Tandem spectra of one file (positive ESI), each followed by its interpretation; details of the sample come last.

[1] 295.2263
71.0859	49.19 C5H11+
79.0545	30.74 C6H7+
81.0701	47.02 C6H9+
83.0492	11.07 C5H7O+
83.0857	25.46 C6H11+
91.0543	16.83 C7H7+
93.0700	42.72 C7H9+
95.0856	33.67 C7H11+
97.1013	30.05 C7H13+ (loss of C11H18O3)
99.0805	50.93 C6H11O+ (loss of C12H20O2)
105.0700	18.30 C8H9+ (loss of C10H22O3)
107.0856	42.26 C8H11+ (loss of C10H20O3)
109.1012	32.40 C8H13+ (loss of C10H18O3)
111.0806	11.64 C7H11O+ (loss of C11H20O2)
119.0857	20.32 C9H11+ (loss of C9H20O3)
121.1013	24.68 C9H13+ (loss of C9H18O3)
125.0964	17.99 C8H13O+ (loss of C10H18O2)
133.1013	17.79 C10H13+ (loss of C8H18O3)
135.1169	24.80 C10H15+ (loss of C8H16O3)
145.1014	18.29 C11H13+ (loss of C7H18O3)
151.1119	19.02 C10H15O+ (loss of C8H16O2)
161.1329	16.55 C12H17+ (loss of C6H14O3)
163.1119	19.75 C11H15O+ (loss of C7H16O2)
165.1276	11.59 C11H17O+ (loss of C7H14O2)
179.1434	11.38 C12H19O+ (loss of C6H12O2)
259.2056	18.85 C18H27O+ (loss of 2 H2O)
277.2161	98.49 C18H29O2+ (loss of H2O)
295.2262	100.00 C18H31O3+ (precursor)
Result: Composition C18H31O3+; not identified further. Observed at 9.6 min.

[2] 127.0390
71.0495	15.43 C4H7O+ (loss of C2O2)
79.0545	0.90
81.0337	14.15 C5H5O+ (loss of CH2O2)
81.0701	3.99
83.0129	0.89
83.0493	1.49 C5H7O+ (loss of CO2)
84.9599	2.06
84.9920	1.42 C3HO3+ (loss of C3H6)
85.0286	3.66 C4H5O2+ (loss of C2H2O)
85.0649	0.92
97.0284	1.88 C5H5O2+ (loss of CH2O)
99.0442	25.61 C5H7O2+ (loss of CO)
109.0285	11.21 C6H5O2+ (loss of H2O)
109.0651	1.49
109.1013	2.34
110.0238	1.87
116.9719	1.32
127.0391	100.00 C6H7O3+ (precursor)
Result: Composition C6H7O3+; not identified further. Observed at 9.7 min.

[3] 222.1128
91.0543	13.32 C7H7+ (loss of C5H9NO3)
95.0492	3.67 C6H7O+ (loss of C6H9NO2)
107.0491	2.19 C7H7O+ (loss of C5H9NO2)
110.0601	5.09 C6H8NO+ (loss of C6H8O2)
118.0414	4.34
119.0493	24.24 C8H7O+ (loss of C4H9NO2)
135.0441	11.49 C8H7O2+ (loss of C4H9NO)
136.0394	3.09 C7H6NO2+ (loss of C5H10O)
153.0424	2.85
154.0500	7.60 C7H8NO3+ (loss of C5H8)
163.0392	5.45 C9H7O3+ (loss of C3H9N)
164.0344	5.30 C8H6NO3+ (loss of C4H10)
166.0501	52.59 C8H8NO3+ (loss of C4H8)
178.1228	18.63 C11H16NO+ (loss of CO2)
180.0656	9.15 C9H10NO3+ (loss of C3H6)
222.1128	100.00 C12H16NO3+ (precursor)
Result: C12H16NO3+; most likely C12H15NO3 as [M+H]+. No structure assigned. Observed at 9.7 min.

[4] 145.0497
71.0495	25.32 C4H7O+ (loss of C2H2O3)
81.0337	9.25 C5H5O+ (loss of CH2O2 + H2O)
85.0286	11.35 C4H5O2+ (loss of C2H4O2)
99.0441	100.00 C5H7O2+ (loss of CH2O2)
100.0757	3.66
103.9556	6.95
117.0700	16.02
121.9662	89.26
122.0193	3.67
127.0391	22.34 C6H7O3+ (loss of H2O)
145.0496	13.27 C6H9O4+ (precursor)
Result: Composition C6H9O4+; not identified further. Observed at 9.8 min.

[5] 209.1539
81.0701	12.19 C6H9+ (loss of C7H12O2)
83.0493	14.33 C5H7O+ (loss of C8H14O)
93.0700	10.47 C7H9+ (loss of C6H12O2)
95.0856	12.79 C7H11+ (loss of C6H10O2)
105.0700	7.67 C8H9+ (loss of C5H12O2)
107.0856	32.06 C8H11+ (loss of C5H10O2)
109.0649	17.00 C7H9O+ (loss of C6H12O)
109.1013	8.98 C8H13+ (loss of C5H8O2)
111.0806	11.22 C7H11O+ (loss of C6H10O)
117.9596	7.64
121.1012	17.35 C9H13+ (loss of C4H8O2)
123.0805	8.32 C8H11O+ (loss of C5H10O)
125.0962	51.66 C8H13O+ (loss of C5H8O)
131.0857	11.75 C10H11+ (loss of C3H10O2)
133.1013	13.28 C10H13+ (loss of C3H8O2)
135.0805	19.84 C9H11O+ (loss of C4H10O)
135.1169	10.58 C10H15+ (loss of C3H6O2)
145.1013	8.29 C11H13+ (loss of C2H8O2)
149.0963	12.59 C10H13O+ (loss of C3H8O)
149.1326	10.62 C11H17+ (loss of C2H4O2)
151.1119	11.96 C10H15O+ (loss of C3H6O)
153.0911	14.04 C9H13O2+ (loss of C4H8)
163.1118	9.15 C11H15O+ (loss of C2H6O)
163.1483	8.51 C12H19+ (loss of CH2O2)
165.1275	13.54 C11H17O+ (loss of C2H4O)
173.1327	27.32 C13H17+ (loss of 2 H2O)
191.1432	100.00 C13H19O+ (loss of H2O)
209.1538	96.73 C13H21O2+ (precursor)
Result: Composition C13H21O2+; not identified further. Observed at 9.8 min.

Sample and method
Organism or sample type: Solanum lycopersicum
MS platform: Q Exactive
Method: Scherzo column, positive ESI, Q Exactive
Extract: methanol-water (1:1)
Material: Seed
Title: Tomato Endophyte Positive Mode
